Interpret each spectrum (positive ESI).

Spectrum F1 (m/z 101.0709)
strong (>30%): 59.0605 [C2H7N2+ (loss of C2H2O)]
medium (5-30%): 55.0545 101.0709 [precursor] 83.0487 60.0445 [C2H6NO+ (loss of C2H3N)] 85.9911
Call: C4H9N2O+; most likely C4H8N2O as [M+H]+. No structure assigned. Confidence 0.96. Observed at 21.0 min. Collision energy 40.

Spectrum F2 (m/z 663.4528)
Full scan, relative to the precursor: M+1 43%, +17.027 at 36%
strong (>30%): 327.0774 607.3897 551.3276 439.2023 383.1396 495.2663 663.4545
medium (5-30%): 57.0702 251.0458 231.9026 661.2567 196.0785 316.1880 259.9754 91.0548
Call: No confident match or formula. Observed at 21.0 min. Collision energy 40.

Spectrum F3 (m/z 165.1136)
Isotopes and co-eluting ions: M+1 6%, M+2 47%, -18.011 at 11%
strong (>30%): 165.1139 [precursor] 83.0602 [C4H7N2+ (loss of C4H6N2)] 148.0868 [C8H10N3+ (loss of NH3)] 124.0869 [C6H10N3+ (loss of C2H3N)]
medium (5-30%): 111.9566 101.9486 119.0853 97.0886 84.9456 107.0856 59.0607 [C2H7N2+ (loss of C6H6N2)] 95.0859 137.0605 66.0339 [C4H4N+ (loss of C4H9N3)] 137.0960 107.0605 [C6H7N2+ (loss of C2H6N2)] 102.9565
weak (<5%): 81.0702 [C6H9+ (loss of C2H4N4)] 109.0648 123.0800 105.0702 109.1016 91.0546
Call: Composition C8H13N4+; not identified further. Confidence 1.00. Observed at 21.1 min. Collision energy 40.

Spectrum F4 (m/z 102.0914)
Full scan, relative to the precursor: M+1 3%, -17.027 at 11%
strong (>30%): 102.0913 [precursor]
medium (5-30%): 74.0599 [C3H8NO+ (loss of C2H4)] 58.0656 [C3H8N+ (loss of C2H4O)] 60.0445 [C2H6NO+ (loss of C3H6)] 56.0497 [C3H6N+ (loss of C2H6O)] 74.0966 [C4H12N+ (loss of CO)]
weak (<5%): 57.0452 93.0564 95.0981
Call: Composition C5H12NO+; not identified further. Likely class: Carboxylic acids and derivatives. Confidence 1.00. Observed at 21.1 min. Collision energy 40.

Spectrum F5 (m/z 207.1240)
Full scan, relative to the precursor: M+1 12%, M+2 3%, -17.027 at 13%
strong (>30%): 165.1134 [C8H13N4+ (loss of C2H2O)] 207.1234 [precursor] 124.0869 [C6H10N3+ (loss of C4H5NO)]
medium (5-30%): 83.0603 [C4H7N2+ (loss of C6H8N2O)] 148.0868 [C8H10N3+ (loss of C2H5NO)] 115.9639 166.0975 [C8H12N3O+ (loss of C2H3N)] 133.9744
weak (<5%): 66.0340 [C4H4N+ (loss of C6H11N3O)] 184.0012 84.0445 137.0959 116.9716 95.0855 81.0694
Call: Composition C10H15N4O+; not identified further. Confidence 0.95. Observed at 21.1 min. Collision energy 40.

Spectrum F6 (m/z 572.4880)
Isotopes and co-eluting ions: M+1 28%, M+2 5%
strong (>30%): 383.3157 [C23H43O4+ (loss of C10H23NO2)]
medium (5-30%): 71.0851 [C5H11+] 411.8120 95.0849 [C7H11+] 237.7741 234.0849 324.3449 87.0033 50.0443
Call: [M+NH4]+ of TG 30:0, C33H62O6 (rule-based lipid annotation). Observed at 21.1 min. Collision energy 40.

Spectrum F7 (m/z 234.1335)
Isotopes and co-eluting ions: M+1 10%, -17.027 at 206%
strong (>30%): 217.1069 [C10H17O5+ (loss of NH3)] 144.9930 173.0809 [C8H13O4+ (loss of C2H7NO)]
medium (5-30%): 155.0700 [C8H11O3+ (loss of C2H9NO2)] 111.0439 [C6H7O2+ (loss of C4H13NO3)] 101.0597 [C5H9O2+ (loss of C5H11NO3)] 83.0493 [C5H7O+ (loss of C5H13NO4)] 129.0548 [C6H9O3+ (loss of C4H11NO2)] 55.0545 [C4H7+ (loss of C6H13NO5)]
weak (<5%): 112.0738 178.1218 89.0598 218.1536 199.0968
Call: Composition C10H20NO5+; not identified further. Confidence 1.00. Observed at 21.1 min. Collision energy 40.

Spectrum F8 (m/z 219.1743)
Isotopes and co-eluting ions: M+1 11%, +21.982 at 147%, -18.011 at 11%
strong (>30%): 219.1742 [precursor]
medium (5-30%): 203.1429 [C14H19O+ (loss of CH4)] 133.1007 [C10H13+ (loss of C5H10O)] 95.0487 [C6H7O+ (loss of C9H16)]
weak (<5%): 141.0003 121.1007 [C9H13+ (loss of C6H10O)] 161.1318 [C12H17+ (loss of C3H6O)] 57.0700 [C4H9+ (loss of C11H14O)] 81.0701 [C6H9+ (loss of C9H14O)] 105.0700 [C8H9+ (loss of C7H14O)] 69.0699 [C5H9+ (loss of C10H14O)] 135.1174 [C10H15+ (loss of C5H8O)] 119.0848 [C9H11+ (loss of C6H12O)] 77.0386 [C6H5+ (loss of C9H18O)] 109.0147 105.0449 163.9085 79.8929 113.9483
Call: Composition C15H23O+; not identified further. Confidence 1.00. Observed at 21.1 min. Collision energy 40.
Chance of each structure: 3,5-Di-tert-butyl-4-hydroxybenzyl alcohol, CC(C)(C)c1cc(CO)cc(C(C)(C)C)c1O as [M+H-H2O]+: 0.19; Muurolladie-3-One, CC1=CC2C(CC1=O)C(C)=CCC2C(C)C as [M+H]+: 0.04; other: 0.77

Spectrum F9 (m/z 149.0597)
strong (>30%): 121.0283 [C7H5O2+ (loss of C2H4)] 65.0386 [C5H5+ (loss of C4H4O2)] 121.0395
medium (5-30%): 93.0334 [C6H5O+ (loss of C3H4O)] 149.0592 [precursor] 105.0334 [C7H5O+ (loss of C2H4O)] 111.0439 [C6H7O2+ (loss of C3H2)]
Call: Composition C9H9O2+; not identified further. Confidence 1.00. Observed at 21.1 min. Collision energy 40.
Chance of each structure for C9H10O3 [M+H-H2O]+: Ethyl salicylate, CCOC(=O)c1ccccc1O: 0.20; 2-Ethoxybenzoic acid, CCOc1ccccc1C(=O)O: 0.03; other: 0.77

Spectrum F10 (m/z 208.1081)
strong (>30%): 166.0976 [C8H12N3O+ (loss of C2H2O)] 124.0868 [C6H10N3+ (loss of C4H4O2)] 208.1080 [precursor] 149.0712 [C8H9N2O+ (loss of C2H5NO)] 150.0663 [C7H8N3O+ (loss of C3H6O)] 166.1165
medium (5-30%): 83.0603 [C4H7N2+ (loss of C6H7NO2)] 84.0442 [C4H6NO+ (loss of C6H8N2O)] 149.0898 84.0639 167.0824 148.8235 165.1130
Call: Composition C10H14N3O2+; not identified further. Confidence 0.99. Observed at 21.1 min. Collision energy 40.

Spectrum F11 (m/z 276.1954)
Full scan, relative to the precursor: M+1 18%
strong (>30%): 234.1849 [C15H24NO+ (loss of C2H2O)]
medium (5-30%): 276.1955 [precursor] 57.0702 [C4H9+] 233.1908 217.1577 [C15H21O+ (loss of C2H5NO)] 161.0965 [C11H13O+ (loss of C6H13NO)] 178.1231 [C11H16NO+ (loss of C6H10O)] 232.1911
weak (<5%): 145.8651 177.1272 [C12H17O+ (loss of C5H9NO)] 51.0488 259.1680
Call: Composition C17H26NO2+; not identified further. Confidence 0.93. Observed at 21.1 min. Collision energy 40.
Chance of each structure for C17H25NO2 [M+H]+: CC(C)(C)c1cc(C2CC(=O)N2)cc(C(C)(C)C)c1O (in silico): 0.10; 3-(3,5-ditert-butyl-2-hydroxyphenyl)prop-2-enamide, CC(C)(C)c1cc(C=CC(N)=O)c(O)c(C(C)(C)C)c1: 0.03; other: 0.87

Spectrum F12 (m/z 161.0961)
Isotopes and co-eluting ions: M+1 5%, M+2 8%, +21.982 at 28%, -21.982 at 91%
strong (>30%): 161.0961 [precursor] 133.0649 [C9H9O+ (loss of C2H4)]
medium (5-30%): 105.0699 [C8H9+ (loss of C3H4O)] 133.1014 [C10H13+ (loss of CO)] 119.0857 [C9H11+ (loss of C2H2O)] 105.0339 [C7H5O+ (loss of C4H8)] 146.0723 118.0412 102.1066
Call: Composition C11H13O+; not identified further. May be an in-source fragment. Confidence 1.00. Observed at 21.1 min. Collision energy 40.

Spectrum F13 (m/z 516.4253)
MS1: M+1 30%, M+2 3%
strong (>30%): 355.2839 [C21H39O4+ (loss of C8H19NO2)] 57.0700 [C4H9+] 327.2524 [C19H35O4+ (loss of C10H23NO2)] 127.1118 [C8H15O+]
medium (5-30%): 95.0856 [C7H11+] 71.0856 [C5H11+] 109.1011 [C8H13+] 81.0697 [C6H9+] 155.1438 [C10H19O+] 85.1013 [C6H13+] 67.0544 [C5H7+]
weak (<5%): 56.9432 81.0556
Call: C29H58NO6+; most likely C29H54O6 as [M+NH4]+. No structure assigned. Likely class: Glycerolipids. Confidence 0.99. Observed at 21.1 min. Collision energy 40.

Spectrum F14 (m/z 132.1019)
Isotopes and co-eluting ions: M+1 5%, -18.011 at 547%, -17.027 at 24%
strong (>30%): 132.1019 [precursor]
medium (5-30%): 114.0914 [C6H12NO+ (loss of H2O)] 70.0651 [C4H8N+ (loss of C2H6O2)] 88.0756 [C4H10NO+ (loss of C2H4O)]
weak (<5%): 84.0808 [C5H10N+ (loss of CH4O2)] 90.0551 86.0961 [C5H12N+ (loss of CH2O2)] 72.0806 109.0597 72.0442 59.0252
Call: C6H13NO2, [M+H]+: 4-(2-Hydroxyethyl)morpholine or an isomer (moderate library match). OCCN1CCOCC1. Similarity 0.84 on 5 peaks. Observed at 21.1 min. Collision energy 40.

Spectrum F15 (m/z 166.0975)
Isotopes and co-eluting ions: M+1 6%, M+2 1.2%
strong (>30%): 124.0869 [C6H10N3+ (loss of C2H2O)] 166.0978 [precursor]
medium (5-30%): 125.0706 [C6H9N2O+ (loss of C2H3N)] 149.0714 [C8H9N2O+ (loss of NH3)]
weak (<5%): 84.0444 123.0797 73.0648
Call: Composition C8H12N3O+; not identified further. Confidence 0.99. Observed at 21.1 min. Collision energy 40.

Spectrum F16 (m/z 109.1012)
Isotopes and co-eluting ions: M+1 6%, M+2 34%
strong (>30%): 109.1011 [precursor] 67.0543 [C5H7+ (loss of C3H6)] 81.0698 [C6H9+ (loss of C2H4)]
medium (5-30%): 79.0543 [C6H7+ (loss of C2H6)] 65.0387 [C5H5+ (loss of C3H8)] 91.0546
weak (<5%): 55.0542 [C4H7+ (loss of C4H6)]
Call: Composition C8H13+; not identified further. Confidence 1.00. Observed at 21.1 min. Collision energy 40.

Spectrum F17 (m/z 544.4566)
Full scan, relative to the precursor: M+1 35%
strong (>30%): 355.2838 [C21H39O4+ (loss of C10H23NO2)] 383.3147 [C23H43O4+ (loss of C8H19NO2)] 57.0700 [C4H9+]
medium (5-30%): 71.0856 [C5H11+] 95.0855 [C7H11+] 228.8952 85.1010 [C6H13+] 127.1116 [C8H15O+] 67.0543 [C5H7+] 155.1425 [C10H19O+] 81.0699 [C6H9+] 304.2748 296.2398 288.8537 240.2384 204.2480 200.1939 70.9395
Call: C31H62NO6+; most likely C31H58O6 as [M+NH4]+. No structure assigned. Likely class: Glycerolipids. Confidence 0.97. Observed at 21.1 min. Collision energy 40.

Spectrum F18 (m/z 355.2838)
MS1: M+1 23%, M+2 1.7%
strong (>30%): 355.2838 [precursor] 57.0700 [C4H9+] 127.1116 [C8H15O+]
medium (5-30%): 155.1429 [C10H19O+] 95.0854 [C7H11+] 71.0855 [C5H11+] 81.0699 [C6H9+] 85.1011 [C6H13+] 67.0542 [C5H7+] 109.1010 [C8H13+]
weak (<5%): 73.0465 304.3024 137.1322 [C10H17+] 69.0700 [C5H9+] 91.0569 285.0093 55.0541 285.1558 304.2678
Call: Composition C21H39O4+; not identified further. May be an in-source fragment. Confidence 0.98. Observed at 21.1 min. Collision energy 40.

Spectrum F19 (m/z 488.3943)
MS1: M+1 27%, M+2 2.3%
strong (>30%): 327.2529 [C19H35O4+ (loss of C8H19NO2)] 57.0700 [C4H9+]
medium (5-30%): 127.1117 [C8H15O+] 109.1012 [C8H13+] 229.2894 304.2776 77.0265 163.1100 243.0256
weak (<5%): 151.0380 [C8H7O3+]
Call: Best ion formula, uncertain: C27H54NO6+. Observed at 21.1 min. Collision energy 40.

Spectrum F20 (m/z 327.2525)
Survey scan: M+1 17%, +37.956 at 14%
strong (>30%): 57.0700 [C4H9+] 98.9841 327.2527 [precursor] 127.1117 [C8H15O+]
medium (5-30%): 109.1012 [C8H13+] 174.9920 67.0543 [C5H7+] 226.2162
weak (<5%): 250.9989 232.9608 309.1586
Call: Composition C19H35O4+; not identified further. May be an in-source fragment. Confidence 0.98. Observed at 21.1 min. Collision energy 40.

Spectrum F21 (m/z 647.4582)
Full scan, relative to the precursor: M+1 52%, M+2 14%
strong (>30%): 647.4583 [precursor]
medium (5-30%): 147.1164 [C11H15+] 57.0700 [C4H9+] 235.0518 [C12H12O3P+] 291.1137 [C16H20O3P+] 347.1754 [C20H28O3P+] 441.2909 95.0489
weak (<5%): 79.9757 416.3849 197.0947
Call: C42H64O3P+; most likely C42H63O3P as [M+H]+. No structure assigned. Likely class: Benzene and substituted derivatives. Confidence 0.94. Observed at 21.2 min. Collision energy 40.
Chance of each structure for C42H63O3P [M+H]+: Irgafos 168, CC(C)(C)c1ccc(OP(Oc2ccc(C(C)(C)C)cc2C(C)(C)C)Oc2ccc(C(C)(C)C)cc2C(C)(C)C)c(C(C)(C)C)c1: 0.30; tris(3,5-ditert-butylphenyl) phosphite, CC(C)(C)c1cc(OP(Oc2cc(C(C)(C)C)cc(C(C)(C)C)c2)Oc2cc(C(C)(C)C)cc(C(C)(C)C)c2)cc(C(C)(C)C)c1: 0.07; other: 0.63

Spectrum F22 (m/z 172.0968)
strong (>30%): 172.0968 [precursor] 126.0918 [C7H12NO+ (loss of CH2O2)]
medium (5-30%): 126.1111 98.0966 [C6H12N+ (loss of C2H2O3)] 57.0700 [C4H9+ (loss of C4H5NO3)] 60.0444 [C2H6NO+ (loss of C6H8O2)] 130.1601 167.8554
Call: Composition C8H14NO3+; not identified further. Confidence 0.99. Observed at 21.2 min. Collision energy 40.

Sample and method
MS platform: Thermo Q Exactive HF-X Orbitrap
Run details: run type: pooled QC; method: data-dependent MS/MS, positive mode; chromatography: HILIC; SeQuant ZIC- pHILIC (150 x 2.1mm,5um); material: Brain
Project: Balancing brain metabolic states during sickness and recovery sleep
